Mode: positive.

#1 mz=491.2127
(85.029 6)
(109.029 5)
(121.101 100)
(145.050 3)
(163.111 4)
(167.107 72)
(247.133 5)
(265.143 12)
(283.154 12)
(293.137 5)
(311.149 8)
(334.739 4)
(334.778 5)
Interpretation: Ion formula C22H35O12+; adduct and structure open. (p = 0.94). RT = 4.4 min.
Peaks:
  m/z 85.029 C4H5O2+
  m/z 109.029 C6H5O2+
  m/z 121.101 C9H13+
  m/z 167.107 C10H15O2+
  m/z 247.133 C15H19O3+
  m/z 265.143 C15H21O4+
  m/z 283.154 C15H23O5+
  m/z 293.137 C16H21O5+ (C6H14O7 lost)
  m/z 311.149 C16H23O6+ (C6H12O6 lost)

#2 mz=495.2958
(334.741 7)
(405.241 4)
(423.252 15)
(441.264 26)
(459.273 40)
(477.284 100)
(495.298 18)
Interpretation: Ion formula probably C27H43O8+. (p = 0.73). RT = 4.5 min.
Peaks:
  m/z 405.241 C27H33O3+ (H10O5 lost)
  m/z 423.252 C27H35O4+ (H8O4 lost)
  m/z 441.264 C27H37O5+ (3 H2O lost)
  m/z 459.273 C27H39O6+ (2 H2O lost)
  m/z 477.284 C27H41O7+ (H2O lost)
  m/z 495.298 C27H43O8+ precursor

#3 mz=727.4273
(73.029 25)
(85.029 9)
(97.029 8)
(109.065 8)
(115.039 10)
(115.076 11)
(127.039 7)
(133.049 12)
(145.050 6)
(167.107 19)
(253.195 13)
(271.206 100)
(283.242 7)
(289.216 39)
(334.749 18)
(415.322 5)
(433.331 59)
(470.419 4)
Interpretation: C38H63O13+; most likely C38H62O13 as [M+H]+. No structure assigned. Class: Steroids and steroid derivatives. (p = 0.97). RT = 4.5 min.
Peaks:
  m/z 73.029 C3H5O2+
  m/z 85.029 C4H5O2+
  m/z 97.029 C5H5O2+
  m/z 109.065 C7H9O+
  m/z 115.039 C5H7O3+
  m/z 115.076 C6H11O2+
  m/z 127.039 C6H7O3+
  m/z 133.049 C5H9O4+
  m/z 145.050 C6H9O4+
  m/z 167.107 C10H15O2+
  m/z 253.195 C19H25+
  m/z 271.206 C19H27O+
  m/z 283.242 C21H31+
  m/z 289.216 C19H29O2+
  m/z 415.322 C27H43O3+
  m/z 433.331 C27H45O4+
Possible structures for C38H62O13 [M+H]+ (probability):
  CC1CCC2(OC1)OC1CC3C4CCC5CC(OC6OC(COC7OCC(O)C(O)C7O)C(O)C(O)C6O)C(O)CC5(C)C4CCC3(C)C1C2C: 0.08
  CC1CCC2(OC1)OC1CC3C4CC(OC5OC(COC6OCC(O)C(O)C6O)C(O)C(O)C5O)C5CC(O)CCC5(C)C4CCC3(C)C1C2C (in silico): 0.04
  not listed: 0.88

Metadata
Organism: Allium sativum
MS platform: Orbitrap Fusion
Study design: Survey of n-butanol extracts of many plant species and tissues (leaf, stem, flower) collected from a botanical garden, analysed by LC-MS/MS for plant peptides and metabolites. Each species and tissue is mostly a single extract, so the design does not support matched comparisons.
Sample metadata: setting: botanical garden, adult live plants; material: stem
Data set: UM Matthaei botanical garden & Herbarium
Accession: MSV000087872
